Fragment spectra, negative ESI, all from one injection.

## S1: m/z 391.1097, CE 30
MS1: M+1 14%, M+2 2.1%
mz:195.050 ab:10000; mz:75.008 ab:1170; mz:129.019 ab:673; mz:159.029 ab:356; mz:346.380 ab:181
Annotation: Composition C12H23O14-; not identified further. (p = 0.98). It comes off at 544 s.
Fragment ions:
75.008: C2H3O3-
129.019: C5H5O4-
195.050: C6H11O7- loss of C6H12O7

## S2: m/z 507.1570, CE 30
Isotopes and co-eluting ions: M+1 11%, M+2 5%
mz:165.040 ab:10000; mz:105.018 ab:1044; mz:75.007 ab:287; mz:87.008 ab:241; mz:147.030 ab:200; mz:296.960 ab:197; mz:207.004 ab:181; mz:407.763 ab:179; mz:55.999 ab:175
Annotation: Composition C17H31O17-; not identified further. This ion alone may not settle the call. (p = 0.93). It comes off at 563 s.
Fragment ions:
105.018: C3H5O4-
165.040: C5H9O6-

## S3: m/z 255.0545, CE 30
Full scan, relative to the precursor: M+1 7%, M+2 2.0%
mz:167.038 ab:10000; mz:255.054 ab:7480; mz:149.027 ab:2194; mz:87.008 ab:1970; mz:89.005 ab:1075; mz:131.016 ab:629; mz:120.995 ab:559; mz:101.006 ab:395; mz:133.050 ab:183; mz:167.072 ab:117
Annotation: Likely formula C8H16O7S ([M-H]-, ion C8H15O7S-). (p = 0.75). It comes off at 496 s.
Structure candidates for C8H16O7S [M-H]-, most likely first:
O=C(O)C(O)CSCC(O)C(O)C(O)CO (in silico): 0.20
other: 0.80
Fragment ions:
87.008: C3H3O3- loss of C5H12O4S
89.005: C3H5OS- loss of C5H10O6
120.995: C3H5O3S- loss of C5H10O4
131.016: C5H7O2S- loss of C3H8O5
149.027: C5H9O3S- loss of C3H6O4
167.038: C5H11O4S- loss of C3H4O3
255.054: C8H15O7S- precursor

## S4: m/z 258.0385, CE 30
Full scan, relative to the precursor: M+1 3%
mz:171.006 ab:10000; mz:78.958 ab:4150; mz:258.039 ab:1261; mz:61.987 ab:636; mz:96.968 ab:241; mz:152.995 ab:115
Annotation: Composition C6H13NO8P-; not identified further. (p = 1.00). It comes off at 573 s.
Fragment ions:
78.958: O3P- loss of C6H13NO5
171.006: C3H8O6P- loss of C3H5NO2
258.039: C6H13NO8P- precursor

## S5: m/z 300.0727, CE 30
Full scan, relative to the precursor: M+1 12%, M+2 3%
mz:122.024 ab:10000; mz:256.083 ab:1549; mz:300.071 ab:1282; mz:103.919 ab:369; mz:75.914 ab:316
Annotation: Composition C12H14NO8-; not identified further. (p = 0.97). It comes off at 495 s.
Structure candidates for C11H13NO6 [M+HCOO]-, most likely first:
ribosylnicotinic acid, O=C([O-])c1ccc[n+](C2OC(CO)C(O)C2O)c1: 0.30
O=C([O-])c1ccc[n+](C2OCC(O)C(O)C2O)c1: 0.04
other: 0.66
Fragment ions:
122.024: C6H4NO2- loss of C6H10O6
300.071: C12H14NO8- precursor

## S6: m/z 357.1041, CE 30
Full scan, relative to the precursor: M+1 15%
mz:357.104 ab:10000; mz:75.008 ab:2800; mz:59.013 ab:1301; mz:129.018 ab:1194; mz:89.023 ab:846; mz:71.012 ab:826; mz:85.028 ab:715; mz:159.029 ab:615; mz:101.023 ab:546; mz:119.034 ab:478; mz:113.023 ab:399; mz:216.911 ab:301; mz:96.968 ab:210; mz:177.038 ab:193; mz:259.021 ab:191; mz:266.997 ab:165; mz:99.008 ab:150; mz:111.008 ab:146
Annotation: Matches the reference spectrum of Lactobionic acid. Formula C12H22O12, ion [M-H]-, structure OC1C(CO)OC(OC(C(O)CO)C(O)C(O)C(=O)O)C(O)C1O. Isomers are not excluded. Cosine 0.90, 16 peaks. It comes off at 580 s.
Fragment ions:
59.013: C2H3O2-
71.012: C3H3O2-
75.008: C2H3O3-
85.028: C4H5O2-
89.023: C3H5O3-
99.008: C4H3O3-
101.023: C4H5O3-
111.008: C5H3O3-
113.023: C5H5O3-
119.034: C4H7O4-
129.018: C5H5O4-
159.029: C6H7O5- loss of C6H14O7
177.038: C6H9O6- loss of C6H12O6
357.104: C12H21O12- precursor

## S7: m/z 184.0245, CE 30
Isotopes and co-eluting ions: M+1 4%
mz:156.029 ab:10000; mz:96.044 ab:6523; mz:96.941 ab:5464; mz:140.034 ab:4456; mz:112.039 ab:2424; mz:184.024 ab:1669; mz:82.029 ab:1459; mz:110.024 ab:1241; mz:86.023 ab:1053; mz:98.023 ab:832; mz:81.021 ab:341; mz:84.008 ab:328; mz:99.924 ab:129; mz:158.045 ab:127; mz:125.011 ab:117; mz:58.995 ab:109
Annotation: Composition C7H6NO5-; not identified further. (p = 0.99). It comes off at 484 s.
Fragment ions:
82.029: C4H4NO- loss of C3H2O4
86.023: C3H4NO2- loss of C4H2O3
96.044: C5H6NO- loss of C2O4
98.023: C4H4NO2- loss of C3H2O3
110.024: C5H4NO2- loss of C2H2O3
112.039: C5H6NO2- loss of C2O3
140.034: C6H6NO3- loss of CO2
156.029: C6H6NO4- loss of CO
184.024: C7H6NO5- precursor

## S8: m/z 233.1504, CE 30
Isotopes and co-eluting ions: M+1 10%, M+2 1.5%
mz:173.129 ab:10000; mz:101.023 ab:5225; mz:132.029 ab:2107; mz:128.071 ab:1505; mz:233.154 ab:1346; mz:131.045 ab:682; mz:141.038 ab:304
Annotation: Level 4: C10H21N2O4-. It comes off at 549 s.
Fragment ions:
101.023: C4H5O3- loss of C6H16N2O
128.071: C6H10NO2- loss of C4H11NO2
131.045: C4H7N2O3- loss of C6H14O
132.029: C4H6NO4- loss of C6H15N
173.129: C8H17N2O2- loss of C2H4O2

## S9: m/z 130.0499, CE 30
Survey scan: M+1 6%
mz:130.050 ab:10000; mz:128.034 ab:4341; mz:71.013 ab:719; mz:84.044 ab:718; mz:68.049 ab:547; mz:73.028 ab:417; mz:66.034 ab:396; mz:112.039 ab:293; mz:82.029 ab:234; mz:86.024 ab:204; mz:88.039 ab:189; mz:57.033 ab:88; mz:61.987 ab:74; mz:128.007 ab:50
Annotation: C5H9NO3, seen as [M-H]-. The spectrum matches 4-hydroxyproline, C1(O)CNC(C(=O)O)C1 (MSI level 2). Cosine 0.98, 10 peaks. It comes off at 478 s.
Fragment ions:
57.033: C3H5O- loss of C2H3NO2
66.034: C4H4N- loss of CH2O2 + H2O
68.049: C4H6N- loss of CH2O3
71.013: C3H3O2- loss of C2H5NO
73.028: C3H5O2- loss of C2H3NO
82.029: C4H4NO- loss of CH4O2
84.044: C4H6NO- loss of CH2O2
86.024: C3H4NO2- loss of C2H4O
112.039: C5H6NO2- loss of H2O
130.050: C5H8NO3- precursor

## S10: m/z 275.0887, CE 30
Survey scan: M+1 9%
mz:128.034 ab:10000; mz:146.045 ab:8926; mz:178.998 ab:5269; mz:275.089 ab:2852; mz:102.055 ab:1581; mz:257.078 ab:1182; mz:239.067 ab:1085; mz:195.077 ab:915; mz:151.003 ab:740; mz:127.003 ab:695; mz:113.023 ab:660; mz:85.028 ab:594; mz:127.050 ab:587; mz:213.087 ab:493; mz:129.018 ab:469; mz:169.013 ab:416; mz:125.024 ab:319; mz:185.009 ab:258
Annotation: Composition C10H15N2O7-; not identified further. Likely class: Carboxylic acids and derivatives. (p = 1.00). It comes off at 559 s.
Fragment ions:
85.028: C4H5O2- loss of C6H10N2O5
102.055: C4H8NO2- loss of C6H7NO5
113.023: C5H5O3- loss of C5H10N2O4
127.003: C5H3O4- loss of C5H12N2O3
127.050: C5H7N2O2- loss of C5H8O5
128.034: C5H6NO3- loss of C5H9NO4
129.018: C5H5O4- loss of C5H10N2O3
146.045: C5H8NO4- loss of C5H7NO3
169.013: C7H5O5- loss of C3H10N2O2
195.077: C9H11N2O3- loss of CH4O4
213.087: C9H13N2O4- loss of CH2O3
239.067: C10H11N2O5- loss of 2 H2O
275.089: C10H15N2O7- precursor

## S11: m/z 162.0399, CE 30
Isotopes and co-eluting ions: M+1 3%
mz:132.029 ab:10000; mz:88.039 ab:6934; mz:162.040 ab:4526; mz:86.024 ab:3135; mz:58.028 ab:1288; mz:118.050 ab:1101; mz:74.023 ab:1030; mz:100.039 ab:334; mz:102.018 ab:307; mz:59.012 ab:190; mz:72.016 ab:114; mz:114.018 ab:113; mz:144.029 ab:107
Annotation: Level 3: related to the [M-H]- ion of Serylglycine, NC(CO)C(=O)NCC(=O)O, with +O -HN (+0.9840 Da). Ion C5H8NO5-, neutral C5H9NO5. Most simply NH replaced by O (such as amide to acid), position undetermined. The scaffold is a hypothesis. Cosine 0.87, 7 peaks. It comes off at 462 s.
Fragment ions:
58.028: C2H4NO- loss of C3H4O4
59.012: C2H3O2- loss of C3H5NO3
74.023: C2H4NO2- loss of C3H4O3
86.024: C3H4NO2- loss of C2H4O3
88.039: C3H6NO2- loss of C2H2O3
100.039: C4H6NO2- loss of CH2O3
132.029: C4H6NO4- loss of CH2O
144.029: C5H6NO4- loss of H2O
162.040: C5H8NO5- precursor

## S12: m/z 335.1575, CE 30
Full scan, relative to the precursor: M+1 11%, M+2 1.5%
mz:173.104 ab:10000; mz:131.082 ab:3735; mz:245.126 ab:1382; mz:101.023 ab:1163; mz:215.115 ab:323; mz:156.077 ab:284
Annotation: Likely formula C12H24N4O7 ([M-H]-, ion C12H23N4O7-). (p = 0.95). It comes off at 583 s.
Structure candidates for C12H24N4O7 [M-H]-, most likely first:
NC(N)=NCCCC(NCC(=O)C(O)C(O)C(O)CO)C(=O)O: 0.09
NC(N)=NCCCC(N)C(=O)OCC(=O)C(O)C(O)C(O)CO: 0.09
N2-Fructopyranosylarginine, N=C(N)NCCCC(NCC1(O)OCC(O)C(O)C1O)C(=O)O: 0.03
other: 0.79
Fragment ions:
101.023: C4H5O3-
131.082: C5H11N2O2-
173.104: C6H13N4O2- loss of C6H10O5

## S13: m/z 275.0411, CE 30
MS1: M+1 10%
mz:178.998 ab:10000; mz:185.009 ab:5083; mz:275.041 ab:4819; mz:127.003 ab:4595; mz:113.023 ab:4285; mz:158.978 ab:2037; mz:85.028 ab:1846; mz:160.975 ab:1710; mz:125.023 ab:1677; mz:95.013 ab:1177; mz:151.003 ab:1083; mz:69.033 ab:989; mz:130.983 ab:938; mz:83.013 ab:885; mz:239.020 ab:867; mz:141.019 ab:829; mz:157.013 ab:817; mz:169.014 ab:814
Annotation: Tentative composition C10H11O9-. (p = 0.66). It comes off at 606 s.
Fragment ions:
69.033: C4H5O-
83.013: C4H3O2- loss of C6H8O7
85.028: C4H5O2- loss of C6H6O7
95.013: C5H3O2- loss of C5H8O7
113.023: C5H5O3- loss of C5H6O6
125.023: C6H5O3- loss of C4H6O6
127.003: C5H3O4- loss of C5H8O5
141.019: C6H5O4- loss of C4H6O5
157.013: C6H5O5- loss of C4H6O4
158.978: CH3O9- loss of C9H8
169.014: C7H5O5- loss of C3H6O4
185.009: C7H5O6- loss of C3H6O3
275.041: C10H11O9- precursor

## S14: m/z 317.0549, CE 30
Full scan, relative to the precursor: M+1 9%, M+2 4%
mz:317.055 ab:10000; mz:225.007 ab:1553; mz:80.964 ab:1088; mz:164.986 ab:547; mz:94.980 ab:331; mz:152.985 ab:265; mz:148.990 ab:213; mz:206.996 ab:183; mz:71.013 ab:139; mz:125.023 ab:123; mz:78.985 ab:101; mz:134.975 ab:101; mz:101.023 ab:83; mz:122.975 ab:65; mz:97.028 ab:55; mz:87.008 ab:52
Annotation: Likely formula C9H18O10S ([M-H]-, ion C9H17O10S-). (p = 0.99). It comes off at 534 s.
Structure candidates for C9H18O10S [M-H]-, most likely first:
O=S(=O)(O)CC1OC(OCC(O)CO)C(O)C(O)C1O: 0.44
O=S(=O)(O)CC1OC(OC(CO)CO)C(O)C(O)C1O: 0.19
other: 0.37
Fragment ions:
71.013: C3H3O2-
78.985: CH3O2S-
80.964: HO3S-
94.980: CH3O3S-
101.023: C4H5O3-
122.975: C2H3O4S- loss of C7H14O6
125.023: C6H5O3- loss of C3H12O7S
134.975: C3H3O4S- loss of C6H14O6
148.990: C4H5O4S- loss of C5H12O6
152.985: C3H5O5S- loss of C6H12O5
164.986: C4H5O5S- loss of C5H12O5
206.996: C6H7O6S- loss of C3H10O4
225.007: C6H9O7S- loss of C3H8O3
317.055: C9H17O10S- precursor

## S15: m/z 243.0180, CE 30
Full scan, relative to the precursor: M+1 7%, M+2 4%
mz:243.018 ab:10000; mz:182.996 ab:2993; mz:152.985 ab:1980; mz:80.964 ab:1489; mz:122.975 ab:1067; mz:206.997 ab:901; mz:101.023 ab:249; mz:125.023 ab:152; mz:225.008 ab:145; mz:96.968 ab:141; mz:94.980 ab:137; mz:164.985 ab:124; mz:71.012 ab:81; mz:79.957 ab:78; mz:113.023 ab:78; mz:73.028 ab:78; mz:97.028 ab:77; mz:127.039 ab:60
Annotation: Composition C6H11O8S-; not identified further. (p = 1.00). It comes off at 536 s.
Fragment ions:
80.964: HO3S- loss of C6H10O5
94.980: CH3O3S- loss of C5H8O5
101.023: C4H5O3- loss of C2H6O5S
122.975: C2H3O4S- loss of C4H8O4
125.023: C6H5O3- loss of H6O5S
152.985: C3H5O5S- loss of C3H6O3
164.985: C4H5O5S- loss of C2H6O3
182.996: C4H7O6S- loss of C2H4O2
206.997: C6H7O6S- loss of 2 H2O
243.018: C6H11O8S- precursor

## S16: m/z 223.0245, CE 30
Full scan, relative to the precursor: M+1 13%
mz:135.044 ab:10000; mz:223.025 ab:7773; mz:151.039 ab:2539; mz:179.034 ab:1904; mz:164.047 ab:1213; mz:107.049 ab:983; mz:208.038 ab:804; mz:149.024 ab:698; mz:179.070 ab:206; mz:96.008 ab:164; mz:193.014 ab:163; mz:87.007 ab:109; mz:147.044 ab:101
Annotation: Likely formula C10H8O6 ([M-H]-, ion C10H7O6-). (p = 0.99). It comes off at 452 s.
Structure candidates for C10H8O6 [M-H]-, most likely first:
O=C1OC(=O)C2CC3C(=O)OC(=O)C3CC12: 0.17
CC12C(=O)OC(=O)C1C1(C)C(=O)OC(=O)C21: 0.09
Herbaric acid, O=C(O)CC1OC(=O)c2c(O)cc(O)cc21: 0.05
CC12C(=O)OC(=O)C1CC1C(=O)OC(=O)C12: 0.03
other: 0.66
Fragment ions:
107.049: C7H7O- loss of C3O5
135.044: C8H7O2- loss of C2O4
149.024: C8H5O3- loss of C2H2O3
151.039: C8H7O3- loss of C2O3
179.034: C9H7O4- loss of CO2
223.025: C10H7O6- precursor

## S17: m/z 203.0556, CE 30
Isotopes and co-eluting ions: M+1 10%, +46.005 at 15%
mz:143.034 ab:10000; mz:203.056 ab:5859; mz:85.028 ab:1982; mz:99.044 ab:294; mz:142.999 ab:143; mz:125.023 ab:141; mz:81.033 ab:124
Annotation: Tentative composition C8H11O6-. (p = 0.69). It comes off at 446 s.
Fragment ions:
85.028: C4H5O2- loss of C4H6O4
143.034: C6H7O4- loss of C2H4O2
203.056: C8H11O6- precursor

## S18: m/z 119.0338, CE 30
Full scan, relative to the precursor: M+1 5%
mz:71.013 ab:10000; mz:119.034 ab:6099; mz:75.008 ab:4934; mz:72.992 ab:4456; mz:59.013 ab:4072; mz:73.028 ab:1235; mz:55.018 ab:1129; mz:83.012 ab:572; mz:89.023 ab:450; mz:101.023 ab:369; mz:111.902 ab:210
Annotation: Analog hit: Threonic acid | O=C(O)C(O)C(O)CO | [M-H]- | delta -15.9949 | -O. Ion C4H7O4-, neutral C4H8O4. The scaffold is a hypothesis. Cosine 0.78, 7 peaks. It comes off at 447 s.
Fragment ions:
55.018: C3H3O- loss of CH2O2 + H2O
59.013: C2H3O2- loss of C2H4O2
71.013: C3H3O2- loss of CH4O2
72.992: C2HO3- loss of C2H6O
73.028: C3H5O2- loss of CH2O2
75.008: C2H3O3- loss of C2H4O
83.012: C4H3O2- loss of 2 H2O
89.023: C3H5O3- loss of CH2O
101.023: C4H5O3- loss of H2O
119.034: C4H7O4- precursor

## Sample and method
Organism or sample type: Arabidopsis thaliana
Acquired on: Thermo Q Exactive HF hybrid Orbitrap
Material: plant tissue
Method: HILIC amide, negative mode
Dataset: Arabidopsis Nit1 knockout metabolomics
